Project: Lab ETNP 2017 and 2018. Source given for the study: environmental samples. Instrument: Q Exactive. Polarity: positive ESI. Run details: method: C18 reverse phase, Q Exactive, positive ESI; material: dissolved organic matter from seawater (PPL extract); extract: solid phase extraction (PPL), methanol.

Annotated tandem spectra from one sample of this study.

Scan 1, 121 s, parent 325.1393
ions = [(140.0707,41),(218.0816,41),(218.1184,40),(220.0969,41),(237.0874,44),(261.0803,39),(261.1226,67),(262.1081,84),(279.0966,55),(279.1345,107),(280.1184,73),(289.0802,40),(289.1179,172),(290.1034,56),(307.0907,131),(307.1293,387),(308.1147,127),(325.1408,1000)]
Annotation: Composition C15H21N2O6+; not identified further. Estimated probability 0.99.
Peak assignments: 140.0707: C7H10NO2+ (C8H11NO4 lost); 218.0816: C12H12NO3+ (C3H9NO3 lost); 218.1184: C13H16NO2+ (C2H5NO4 lost); 220.0969: C12H14NO3+ (C3H7NO3 lost); 237.0874: C11H13N2O4+ (C4H8O2 lost); 261.1226: C14H17N2O3+ (CH2O2 + H2O lost); 262.1081: C14H16NO4+ (CH5NO2 lost); 279.1345: C14H19N2O4+ (CH2O2 lost); 280.1184: C14H18NO5+ (CH3NO lost); 289.1179: C15H17N2O4+ (2 H2O lost); 290.1034: C15H16NO5+ (H2O + NH3 lost); 307.1293: C15H19N2O5+ (H2O lost); 325.1408: C15H21N2O6+ (precursor)

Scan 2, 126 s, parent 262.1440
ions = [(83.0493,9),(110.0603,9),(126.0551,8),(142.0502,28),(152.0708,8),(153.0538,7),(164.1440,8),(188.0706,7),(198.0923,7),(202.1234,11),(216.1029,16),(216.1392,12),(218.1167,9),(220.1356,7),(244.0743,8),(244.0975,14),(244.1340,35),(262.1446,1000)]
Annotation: Composition C15H20NO3+; not identified further. Estimated probability 0.98.
Peak assignments: 83.0493: C5H7O+ (C10H13NO2 lost); 110.0603: C6H8NO+ (C9H12O2 lost); 126.0551: C6H8NO2+ (C9H12O lost); 142.0502: C6H8NO3+ (C9H12 lost); 152.0708: C8H10NO2+ (C7H10O lost); 153.0538: C8H9O3+ (C7H11N lost); 164.1440: C11H18N+ (C4H2O3 lost); 188.0706: C11H10NO2+ (C4H10O lost); 198.0923: C13H12NO+ (C2H8O2 lost); 202.1234: C13H16NO+ (C2H4O2 lost); 216.1029: C13H14NO2+ (C2H6O lost); 216.1392: C14H18NO+ (CH2O2 lost); 244.1340: C15H18NO2+ (H2O lost); 262.1446: C15H20NO3+ (precursor)
Ranked candidates for C15H19NO3 [M+H]+: O=C1CC2C(=CO1)CCN1C(=O)CC3CCCCC321 (30%); 4-oxo-4-(4-pentylanilino)but-2-enoic acid, CCCCCc1ccc(NC(=O)C=CC(=O)O)cc1 (13%); O=C1C=C2CCN3C(=O)CC4CCCCC43C2CO1 (5%); O=CC1=CN2C(c3ccoc3)CCC(CO)C2CC1 (3%); something else (49%)

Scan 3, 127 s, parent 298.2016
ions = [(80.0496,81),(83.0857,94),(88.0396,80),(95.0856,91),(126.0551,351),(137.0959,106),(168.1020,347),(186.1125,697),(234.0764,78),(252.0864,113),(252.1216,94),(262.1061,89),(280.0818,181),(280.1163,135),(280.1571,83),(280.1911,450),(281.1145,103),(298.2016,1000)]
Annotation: Composition C16H28NO4+; not identified further. Estimated probability 1.00.
Peak assignments: 80.0496: C5H6N+; 83.0857: C6H11+; 88.0396: C3H6NO2+; 95.0856: C7H11+; 126.0551: C6H8NO2+ (C10H20O2 lost); 137.0959: C9H13O+ (C7H15NO3 lost); 168.1020: C9H14NO2+ (C7H14O2 lost); 186.1125: C9H16NO3+ (C7H12O lost); 280.1911: C16H26NO3+ (H2O lost); 298.2016: C16H28NO4+ (precursor)

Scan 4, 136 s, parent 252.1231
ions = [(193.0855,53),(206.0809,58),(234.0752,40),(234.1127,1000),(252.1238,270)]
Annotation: Ion C13H18NO4+, likely [M+H]+ of C13H17NO4; structure open. Estimated probability 0.89.
Peak assignments: 193.0855: C11H13O3+ (C2H5NO lost); 206.0809: C11H12NO3+ (C2H6O lost); 234.1127: C13H16NO3+ (H2O lost); 252.1238: C13H18NO4+ (precursor)

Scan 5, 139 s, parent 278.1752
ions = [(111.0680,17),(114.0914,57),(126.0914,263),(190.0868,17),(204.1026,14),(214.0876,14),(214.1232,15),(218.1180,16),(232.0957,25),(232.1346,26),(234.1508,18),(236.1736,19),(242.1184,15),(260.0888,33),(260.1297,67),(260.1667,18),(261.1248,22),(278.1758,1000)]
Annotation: Composition C16H24NO3+; not identified further. Estimated probability 0.99.
Peak assignments: 114.0914: C6H12NO+ (C10H12O2 lost); 126.0914: C7H12NO+ (C9H12O2 lost); 190.0868: C11H12NO2+ (C5H12O lost); 204.1026: C12H14NO2+ (C4H10O lost); 214.1232: C14H16NO+ (C2H8O2 lost); 218.1180: C13H16NO2+ (C3H8O lost); 278.1758: C16H24NO3+ (precursor)

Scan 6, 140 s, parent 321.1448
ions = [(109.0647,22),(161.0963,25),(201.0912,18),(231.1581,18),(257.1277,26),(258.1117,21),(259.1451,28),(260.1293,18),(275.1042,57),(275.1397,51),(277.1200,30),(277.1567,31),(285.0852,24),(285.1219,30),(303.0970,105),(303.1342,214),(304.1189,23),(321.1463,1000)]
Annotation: Composition C16H21N2O5+; not identified further. Estimated probability 0.98.
Peak assignments: 109.0647: C7H9O+; 161.0963: C11H13O+ (C5H8N2O4 lost); 201.0912: C13H13O2+ (C3H8N2O3 lost); 257.1277: C15H17N2O2+ (CH2O2 + H2O lost); 258.1117: C15H16NO3+ (CH5NO2 lost); 259.1451: C15H19N2O2+ (CH2O3 lost); 260.1293: C15H18NO3+ (CH3NO2 lost); 275.1397: C15H19N2O3+ (CH2O2 lost); 303.1342: C16H19N2O4+ (H2O lost); 304.1189: C16H18NO5+ (NH3 lost); 321.1463: C16H21N2O5+ (precursor)

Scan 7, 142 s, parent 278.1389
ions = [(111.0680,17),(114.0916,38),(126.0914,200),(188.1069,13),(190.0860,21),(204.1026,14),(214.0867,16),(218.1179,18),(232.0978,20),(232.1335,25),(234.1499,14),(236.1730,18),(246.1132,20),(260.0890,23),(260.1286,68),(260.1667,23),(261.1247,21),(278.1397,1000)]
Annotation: Composition C15H20NO4+; not identified further. Estimated probability 1.00.
Peak assignments: 114.0916: C6H12NO+ (C9H8O3 lost); 126.0914: C7H12NO+ (C8H8O3 lost); 188.1069: C12H14NO+ (C3H6O3 lost); 190.0860: C11H12NO2+ (C4H8O2 lost); 204.1026: C12H14NO2+ (C3H6O2 lost); 214.0867: C13H12NO2+ (C2H8O2 lost); 218.1179: C13H16NO2+ (C2H4O2 lost); 232.0978: C13H14NO3+ (C2H6O lost); 232.1335: C14H18NO2+ (CH2O2 lost); 234.1499: C14H20NO2+ (CO2 lost); 246.1132: C14H16NO3+ (CH4O lost); 260.1286: C15H18NO3+ (H2O lost); 278.1397: C15H20NO4+ (precursor)

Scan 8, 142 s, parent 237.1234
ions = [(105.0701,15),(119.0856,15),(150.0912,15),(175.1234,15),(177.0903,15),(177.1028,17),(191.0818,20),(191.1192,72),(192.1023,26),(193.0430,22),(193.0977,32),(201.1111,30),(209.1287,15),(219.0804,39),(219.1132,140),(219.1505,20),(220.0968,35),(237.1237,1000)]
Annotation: Composition C12H17N2O3+; not identified further. Estimated probability 1.00.
Peak assignments: 105.0701: C8H9+ (C4H8N2O3 lost); 119.0856: C9H11+ (C3H6N2O3 lost); 150.0912: C9H12NO+ (C3H5NO2 lost); 175.1234: C11H15N2+ (CH2O3 lost); 177.0903: C11H13O2+ (CH4N2O lost); 177.1028: C10H13N2O+ (C2H4O2 lost); 191.0818: C10H11N2O2+ (C2H6O lost); 192.1023: C11H14NO2+ (CH3NO lost); 193.0977: C10H13N2O2+ (C2H4O lost); 209.1287: C11H17N2O2+ (CO lost); 219.1132: C12H15N2O2+ (H2O lost); 220.0968: C12H14NO3+ (NH3 lost); 237.1237: C12H17N2O3+ (precursor)

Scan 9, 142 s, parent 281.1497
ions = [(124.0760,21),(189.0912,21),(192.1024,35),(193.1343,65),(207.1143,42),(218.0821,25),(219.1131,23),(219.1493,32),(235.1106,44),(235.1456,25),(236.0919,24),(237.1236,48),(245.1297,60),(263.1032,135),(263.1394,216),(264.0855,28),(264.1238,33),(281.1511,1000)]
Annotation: Composition C14H21N2O4+; not identified further. Estimated probability 0.97.
Peak assignments: 124.0760: C7H10NO+ (C7H11NO3 lost); 189.0912: C12H13O2+ (C2H8N2O2 lost); 192.1024: C11H14NO2+ (C3H7NO2 lost); 193.1343: C11H17N2O+ (C3H4O3 lost); 218.0821: C12H12NO3+ (C2H9NO lost); 219.1131: C12H15N2O2+ (C2H6O2 lost); 219.1493: C13H19N2O+ (CH2O3 lost); 236.0919: C12H14NO4+ (C2H7N lost); 237.1236: C12H17N2O3+ (C2H4O lost); 263.1394: C14H19N2O3+ (H2O lost); 264.1238: C14H18NO4+ (NH3 lost); 281.1511: C14H21N2O4+ (precursor)

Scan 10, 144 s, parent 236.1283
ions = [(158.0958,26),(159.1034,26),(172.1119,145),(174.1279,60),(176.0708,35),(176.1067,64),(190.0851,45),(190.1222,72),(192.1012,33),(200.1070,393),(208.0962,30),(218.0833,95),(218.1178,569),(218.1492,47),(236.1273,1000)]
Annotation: Ion C13H18NO3+, likely [M+H]+ of C13H17NO3; structure open. Estimated probability 0.92.
Peak assignments: 158.0958: C11H12N+ (C2H6O3 lost); 172.1119: C12H14N+ (CH2O2 + H2O lost); 174.1279: C12H16N+ (CH2O3 lost); 176.0708: C10H10NO2+ (C3H8O lost); 176.1067: C11H14NO+ (C2H4O2 lost); 190.1222: C12H16NO+ (CH2O2 lost); 192.1012: C11H14NO2+ (C2H4O lost); 200.1070: C13H14NO+ (2 H2O lost); 208.0962: C11H14NO3+ (C2H4 lost); 218.1178: C13H16NO2+ (H2O lost); 236.1273: C13H18NO3+ (precursor)
Ranked candidates for C13H17NO3 [M+H]+: Virosine B, O=C1C=C2CC3C(O)CC2(O1)C1CCCCN31 (8%); O=C1C=C2CC(O)C3CC2(O1)C1CCCCN31 (4%); something else (88%)

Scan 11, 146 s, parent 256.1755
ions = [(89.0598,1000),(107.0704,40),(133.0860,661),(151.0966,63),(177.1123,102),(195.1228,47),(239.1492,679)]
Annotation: Best structure, with high confidence: pentaethylene glycol, OCCOCCOCCOCCOCCO (C10H22O6, [M+NH4]+). Likely class: Organooxygen compounds. Estimated probability 0.91.
Peak assignments: 89.0598: C4H9O2+ (piece *CCOCCO); 107.0704: C4H11O3+ (piece *OCCOCCO); 133.0860: C6H13O3+ (piece *CCOCCOCCO); 151.0966: C6H15O4+ (piece *OCCOCCOCCO); 177.1123: C8H17O4+ (piece *CCOCCOCCOCCO); 195.1228: C8H19O5+ (piece *OCCOCCOCCOCCO); 239.1492: C10H23O6+ (NH3 lost)
Ranked candidates for C10H22O6 [M+NH4]+: pentaethylene glycol, OCCOCCOCCOCCOCCO (91%); something else (9%)

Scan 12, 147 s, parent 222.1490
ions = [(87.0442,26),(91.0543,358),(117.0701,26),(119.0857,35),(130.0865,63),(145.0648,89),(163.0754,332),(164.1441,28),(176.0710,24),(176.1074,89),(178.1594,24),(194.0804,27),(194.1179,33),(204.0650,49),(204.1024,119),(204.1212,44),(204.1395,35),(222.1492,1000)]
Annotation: Composition C13H20NO2+; not identified further. Estimated probability 1.00.
Peak assignments: 87.0442: C4H7O2+ (C9H13N lost); 91.0543: C7H7+ (C6H13NO2 lost); 117.0701: C9H9+ (C4H11NO2 lost); 119.0857: C9H11+ (C4H9NO2 lost); 130.0865: C6H12NO2+ (C7H8 lost); 145.0648: C10H9O+ (C3H11NO lost); 163.0754: C10H11O2+ (C3H9N lost); 164.1441: C11H18N+ (C2H2O2 lost); 176.1074: C11H14NO+ (C2H6O lost); 178.1594: C12H20N+ (CO2 lost); 194.1179: C11H16NO2+ (C2H4 lost); 222.1492: C13H20NO2+ (precursor)

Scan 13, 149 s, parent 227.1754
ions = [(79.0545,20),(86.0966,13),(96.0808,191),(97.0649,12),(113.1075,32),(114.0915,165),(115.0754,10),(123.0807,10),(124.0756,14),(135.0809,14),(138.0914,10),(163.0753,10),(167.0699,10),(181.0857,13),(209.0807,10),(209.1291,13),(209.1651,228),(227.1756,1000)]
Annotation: Composition C12H23N2O2+; not identified further. Estimated probability 1.00.
Peak assignments: 79.0545: C6H7+ (C6H16N2O2 lost); 86.0966: C5H12N+ (C7H11NO2 lost); 96.0808: C6H10N+ (C6H13NO2 lost); 97.0649: C6H9O+ (C6H14N2O lost); 113.1075: C6H13N2+ (C6H10O2 lost); 114.0915: C6H12NO+ (C6H11NO lost); 115.0754: C6H11O2+ (C6H12N2 lost); 123.0807: C8H11O+ (C4H12N2O lost); 124.0756: C7H10NO+ (C5H13NO lost); 135.0809: C9H11O+ (C3H12N2O lost); 138.0914: C8H12NO+ (C4H11NO lost); 209.1651: C12H21N2O+ (H2O lost); 227.1756: C12H23N2O2+ (precursor)

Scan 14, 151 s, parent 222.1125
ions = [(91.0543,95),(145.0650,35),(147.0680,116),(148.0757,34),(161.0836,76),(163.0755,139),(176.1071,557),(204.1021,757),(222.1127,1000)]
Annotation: Composition C12H16NO3+; not identified further. Estimated probability 1.00.
Peak assignments: 91.0543: C7H7+ (C5H9NO3 lost); 145.0650: C10H9O+ (C2H7NO2 lost); 147.0680: C9H9NO+•; 148.0757: C9H10NO+ (C3H6O2 lost); 161.0836: C10H11NO+•; 163.0755: C10H11O2+ (C2H5NO lost); 176.1071: C11H14NO+ (CH2O2 lost); 204.1021: C12H14NO2+ (H2O lost); 222.1127: C12H16NO3+ (precursor)

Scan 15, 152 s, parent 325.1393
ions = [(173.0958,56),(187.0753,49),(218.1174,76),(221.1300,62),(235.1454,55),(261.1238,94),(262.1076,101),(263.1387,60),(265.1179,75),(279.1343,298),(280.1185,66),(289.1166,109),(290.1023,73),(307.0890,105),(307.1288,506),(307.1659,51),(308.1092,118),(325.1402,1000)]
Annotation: Composition C15H21N2O6+; not identified further. Estimated probability 0.99.
Peak assignments: 173.0958: C12H13O+ (C3H8N2O5 lost); 187.0753: C12H11O2+ (C3H10N2O4 lost); 218.1174: C13H16NO2+ (C2H5NO4 lost); 261.1238: C14H17N2O3+ (CH2O2 + H2O lost); 262.1076: C14H16NO4+ (CH5NO2 lost); 263.1387: C14H19N2O3+ (CH2O3 lost); 265.1179: C13H17N2O4+ (C2H4O2 lost); 279.1343: C14H19N2O4+ (CH2O2 lost); 280.1185: C14H18NO5+ (CH3NO lost); 290.1023: C15H16NO5+ (H2O + NH3 lost); 307.1288: C15H19N2O5+ (H2O lost); 325.1402: C15H21N2O6+ (precursor)

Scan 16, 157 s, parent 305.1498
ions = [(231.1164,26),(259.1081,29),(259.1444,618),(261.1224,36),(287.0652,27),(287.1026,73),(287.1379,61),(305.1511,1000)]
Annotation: Composition C16H21N2O4+; not identified further. Estimated probability 1.00.
Peak assignments: 259.1081: C14H15N2O3+ (C2H6O lost); 259.1444: C15H19N2O2+ (CH2O2 lost); 305.1511: C16H21N2O4+ (precursor)

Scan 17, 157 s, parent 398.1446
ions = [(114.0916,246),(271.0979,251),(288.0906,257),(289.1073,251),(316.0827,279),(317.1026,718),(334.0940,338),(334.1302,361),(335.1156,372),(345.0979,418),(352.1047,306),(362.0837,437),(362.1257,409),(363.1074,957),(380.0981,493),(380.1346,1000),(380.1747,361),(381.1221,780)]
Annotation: Composition C18H24NO9+; not identified further. Estimated probability 0.97.
Peak assignments: 114.0916: C6H12NO+; 289.1073: C16H17O5+ (C2H7NO4 lost); 316.0827: C16H14NO6+ (C2H10O3 lost); 317.1026: C17H17O6+ (CH7NO3 lost); 345.0979: C18H17O7+ (2 H2O + NH3 lost); 363.1074: C18H19O8+ (H2O + NH3 lost); 380.1346: C18H22NO8+ (H2O lost)

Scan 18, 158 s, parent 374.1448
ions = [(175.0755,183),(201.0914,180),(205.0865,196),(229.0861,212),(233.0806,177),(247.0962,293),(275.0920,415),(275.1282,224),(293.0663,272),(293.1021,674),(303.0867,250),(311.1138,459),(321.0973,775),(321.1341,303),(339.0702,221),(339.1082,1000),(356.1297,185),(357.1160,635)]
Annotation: Ion C16H24NO9+, likely [M+NH4]+ of C16H20O9; structure open. Estimated probability 0.97.
Peak assignments: 175.0755: C11H11O2+ (C5H13NO7 lost); 201.0914: C13H13O2+ (C3H11NO7 lost); 205.0865: C12H13O3+ (C4H11NO6 lost); 229.0861: C14H13O3+ (C2H11NO6 lost); 233.0806: C13H13O4+ (C3H11NO5 lost); 247.0962: C14H15O4+ (C2H9NO5 lost); 275.0920: C15H15O5+ (CH9NO4 lost); 293.0663: C14H13O7+ (C2H11NO2 lost); 293.1021: C15H17O6+ (CH7NO3 lost); 303.0867: C16H15O6+ (H9NO3 lost); 311.1138: C15H19O7+ (CH5NO2 lost); 321.0973: C16H17O7+ (2 H2O + NH3 lost); 339.1082: C16H19O8+ (H2O + NH3 lost)

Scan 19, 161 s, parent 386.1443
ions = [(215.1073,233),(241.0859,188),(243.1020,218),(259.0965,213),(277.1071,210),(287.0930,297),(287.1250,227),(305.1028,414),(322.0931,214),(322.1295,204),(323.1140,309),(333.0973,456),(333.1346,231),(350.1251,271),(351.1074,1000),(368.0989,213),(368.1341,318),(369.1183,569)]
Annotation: Composition C17H24NO9+; not identified further. Estimated probability 1.00.
Peak assignments: 215.1073: C14H15O2+ (C3H9NO7 lost); 241.0859: C15H13O3+ (C2H11NO6 lost); 243.1020: C15H15O3+ (C2H9NO6 lost); 259.0965: C15H15O4+ (C2H9NO5 lost); 277.1071: C15H17O5+ (C2H7NO4 lost); 305.1028: C16H17O6+ (CH7NO3 lost); 322.0931: C15H16NO7+ (C2H8O2 lost); 322.1295: C16H20NO6+ (CH2O2 + H2O lost); 333.0973: C17H17O7+ (2 H2O + NH3 lost); 351.1074: C17H19O8+ (H2O + NH3 lost); 368.1341: C17H22NO8+ (H2O lost); 369.1183: C17H21O9+ (NH3 lost)

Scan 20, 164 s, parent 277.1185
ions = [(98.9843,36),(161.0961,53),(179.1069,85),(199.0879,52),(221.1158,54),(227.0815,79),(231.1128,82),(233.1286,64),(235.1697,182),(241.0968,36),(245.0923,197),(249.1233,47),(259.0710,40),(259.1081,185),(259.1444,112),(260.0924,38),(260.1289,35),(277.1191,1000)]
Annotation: Composition C14H17N2O4+; not identified further. Estimated probability 1.00.
Peak assignments: 161.0961: C11H13O+ (C3H4N2O3 lost); 179.1069: C11H15O2+ (C3H2N2O2 lost); 227.0815: C13H11N2O2+ (CH6O2 lost); 231.1128: C13H15N2O2+ (CH2O2 lost); 233.1286: C13H17N2O2+ (CO2 lost); 241.0968: C14H13N2O2+ (2 H2O lost); 245.0923: C13H13N2O3+ (CH4O lost); 249.1233: C13H17N2O3+ (CO lost); 259.1081: C14H15N2O3+ (H2O lost); 260.0924: C14H14NO4+ (NH3 lost); 277.1191: C14H17N2O4+ (precursor)

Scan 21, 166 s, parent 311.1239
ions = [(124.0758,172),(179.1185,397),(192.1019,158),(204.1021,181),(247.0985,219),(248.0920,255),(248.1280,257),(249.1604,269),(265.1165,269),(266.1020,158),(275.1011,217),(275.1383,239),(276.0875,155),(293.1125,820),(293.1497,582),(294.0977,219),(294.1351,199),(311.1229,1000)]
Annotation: Composition C14H19N2O6+; not identified further. Estimated probability 0.97.
Peak assignments: 124.0758: C7H10NO+ (C7H9NO5 lost); 179.1185: C10H15N2O+ (C4H4O5 lost); 192.1019: C11H14NO2+ (C3H5NO4 lost); 204.1021: C12H14NO2+ (C2H5NO4 lost); 248.0920: C13H14NO4+ (CH5NO2 lost); 266.1020: C13H16NO5+ (CH3NO lost); 276.0875: C14H14NO5+ (H2O + NH3 lost); 293.1125: C14H17N2O5+ (H2O lost); 294.0977: C14H16NO6+ (NH3 lost); 311.1229: C14H19N2O6+ (precursor)

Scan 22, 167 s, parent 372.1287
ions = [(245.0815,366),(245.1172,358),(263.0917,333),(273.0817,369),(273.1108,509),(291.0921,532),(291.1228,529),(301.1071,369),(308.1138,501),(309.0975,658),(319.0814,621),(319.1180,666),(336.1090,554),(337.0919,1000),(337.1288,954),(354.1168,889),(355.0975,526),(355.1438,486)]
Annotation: Composition C16H22NO9+; not identified further. Estimated probability 1.00.
Peak assignments: 245.0815: C14H13O4+ (C2H9NO5 lost); 245.1172: C15H17O3+ (CH5NO6 lost); 263.0917: C14H15O5+ (C2H7NO4 lost); 308.1138: C15H18NO6+ (CH2O2 + H2O lost); 309.0975: C15H17O7+ (CH5NO2 lost); 319.0814: C16H15O7+ (2 H2O + NH3 lost); 336.1090: C16H18NO7+ (2 H2O lost); 337.0919: C16H17O8+ (H2O + NH3 lost)

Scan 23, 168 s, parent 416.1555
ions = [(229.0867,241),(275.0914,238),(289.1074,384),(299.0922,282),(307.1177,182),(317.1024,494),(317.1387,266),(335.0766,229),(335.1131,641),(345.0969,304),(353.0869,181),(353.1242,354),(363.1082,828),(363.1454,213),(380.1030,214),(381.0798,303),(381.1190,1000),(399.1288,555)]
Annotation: Ion C18H26NO10+, likely [M+NH4]+ of C18H22O10; structure open. Estimated probability 0.96.
Peak assignments: 275.0914: C15H15O5+ (C3H11NO5 lost); 289.1074: C16H17O5+ (C2H9NO5 lost); 299.0922: C17H15O5+ (CH11NO5 lost); 307.1177: C16H19O6+ (C2H7NO4 lost); 317.1024: C17H17O6+ (CH9NO4 lost); 335.0766: C16H15O8+ (C2H11NO2 lost); 335.1131: C17H19O7+ (CH7NO3 lost); 345.0969: C18H17O7+ (H9NO3 lost); 353.0869: C16H17O9+ (C2H9NO lost); 353.1242: C17H21O8+ (CH5NO2 lost); 363.1082: C18H19O8+ (2 H2O + NH3 lost); 381.1190: C18H21O9+ (H2O + NH3 lost); 399.1288: C18H23O10+ (NH3 lost)

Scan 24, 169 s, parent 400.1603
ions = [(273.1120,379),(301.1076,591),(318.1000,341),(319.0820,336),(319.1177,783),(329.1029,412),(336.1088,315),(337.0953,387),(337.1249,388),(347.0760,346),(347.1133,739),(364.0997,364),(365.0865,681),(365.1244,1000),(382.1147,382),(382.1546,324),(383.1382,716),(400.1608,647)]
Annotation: Composition C18H26NO9+; not identified further. Estimated probability 1.00.
Peak assignments: 273.1120: C16H17O4+ (C2H9NO5 lost); 301.1076: C17H17O5+ (CH9NO4 lost); 319.0820: C16H15O7+ (C2H11NO2 lost); 319.1177: C17H19O6+ (CH7NO3 lost); 329.1029: C18H17O6+ (H9NO3 lost); 336.1088: C16H18NO7+ (C2H8O2 lost); 347.1133: C18H19O7+ (2 H2O + NH3 lost); 365.1244: C18H21O8+ (H2O + NH3 lost); 400.1608: C18H26NO9+ (precursor)

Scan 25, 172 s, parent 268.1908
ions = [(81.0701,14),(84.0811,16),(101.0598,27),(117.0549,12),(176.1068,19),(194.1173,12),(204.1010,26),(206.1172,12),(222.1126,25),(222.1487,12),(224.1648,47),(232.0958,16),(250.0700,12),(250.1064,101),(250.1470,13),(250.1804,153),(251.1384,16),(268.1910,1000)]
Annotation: Composition C15H26NO3+; not identified further. Estimated probability 0.97.
Peak assignments: 81.0701: C6H9+ (C9H17NO3 lost); 84.0811: C5H10N+ (C10H16O3 lost); 101.0598: C5H9O2+ (C10H17NO lost); 117.0549: C5H9O3+ (C10H17N lost); 194.1173: C11H16NO2+ (C4H10O lost); 206.1172: C12H16NO2+ (C3H10O lost); 222.1487: C13H20NO2+ (C2H6O lost); 224.1648: C13H22NO2+ (C2H4O lost); 250.1804: C15H24NO2+ (H2O lost); 268.1910: C15H26NO3+ (precursor)

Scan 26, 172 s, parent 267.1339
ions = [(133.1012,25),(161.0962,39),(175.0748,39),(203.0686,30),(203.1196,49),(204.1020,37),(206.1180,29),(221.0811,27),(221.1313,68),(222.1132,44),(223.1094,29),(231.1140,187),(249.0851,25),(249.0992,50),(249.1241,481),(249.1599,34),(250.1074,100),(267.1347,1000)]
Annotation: Ion C13H19N2O4+, likely [M+H]+ of C13H18N2O4; structure open. Estimated probability 0.76.
Peak assignments: 133.1012: C10H13+ (C3H6N2O4 lost); 161.0962: C11H13O+ (C2H6N2O3 lost); 175.0748: C11H11O2+ (C2H8N2O2 lost); 204.1020: C12H14NO2+ (CH5NO2 lost); 206.1180: C12H16NO2+ (CH3NO2 lost); 221.0811: C12H13O4+ (CH6N2 lost); 222.1132: C12H16NO3+ (CH3NO lost); 231.1140: C13H15N2O2+ (2 H2O lost); 249.0992: C13H15NO4+•; 249.1241: C13H17N2O3+ (H2O lost); 250.1074: C13H16NO4+ (NH3 lost); 267.1347: C13H19N2O4+ (precursor)

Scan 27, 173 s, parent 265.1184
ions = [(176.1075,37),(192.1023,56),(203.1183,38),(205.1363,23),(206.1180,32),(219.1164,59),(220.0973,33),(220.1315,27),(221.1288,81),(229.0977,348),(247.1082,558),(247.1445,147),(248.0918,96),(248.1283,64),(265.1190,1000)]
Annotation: Composition C13H17N2O4+; not identified further. Estimated probability 0.99.
Peak assignments: 176.1075: C11H14NO+ (C2H3NO3 lost); 192.1023: C11H14NO2+ (C2H3NO2 lost); 203.1183: C12H15N2O+ (CH2O3 lost); 206.1180: C12H16NO2+ (CHNO2 lost); 220.0973: C12H14NO3+ (CH3NO lost); 221.1288: C12H17N2O2+ (CO2 lost); 229.0977: C13H13N2O2+ (2 H2O lost); 247.1082: C13H15N2O3+ (H2O lost); 248.0918: C13H14NO4+ (NH3 lost); 265.1190: C13H17N2O4+ (precursor)

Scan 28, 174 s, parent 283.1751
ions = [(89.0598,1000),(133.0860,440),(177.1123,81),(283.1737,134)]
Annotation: Putatively Hexaethylene glycol (C12H26O7, [M+H]+): O(CCO)CCOCCOCCOCCOCCO.
Peak assignments: 89.0598: C4H9O2+ (piece *CCOCCO); 133.0860: C6H13O3+ (piece *CCOCCOCCO); 177.1123: C8H17O4+ (piece *CCOCCOCCOCCO); 283.1737: C12H27O7+ (precursor)

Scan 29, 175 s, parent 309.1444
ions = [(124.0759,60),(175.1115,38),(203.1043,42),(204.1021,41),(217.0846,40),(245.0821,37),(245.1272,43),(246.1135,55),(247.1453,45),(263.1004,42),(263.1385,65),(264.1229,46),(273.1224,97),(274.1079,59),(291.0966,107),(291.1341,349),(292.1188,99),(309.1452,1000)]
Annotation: Composition C15H21N2O5+; not identified further. Estimated probability 0.99.
Peak assignments: 124.0759: C7H10NO+ (C8H11NO4 lost); 175.1115: C12H15O+ (C3H6N2O4 lost); 204.1021: C12H14NO2+ (C3H7NO3 lost); 246.1135: C14H16NO3+ (CH5NO2 lost); 263.1385: C14H19N2O3+ (CH2O2 lost); 264.1229: C14H18NO4+ (CH3NO lost); 274.1079: C15H16NO4+ (H2O + NH3 lost); 291.1341: C15H19N2O4+ (H2O lost); 292.1188: C15H18NO5+ (NH3 lost); 309.1452: C15H21N2O5+ (precursor)
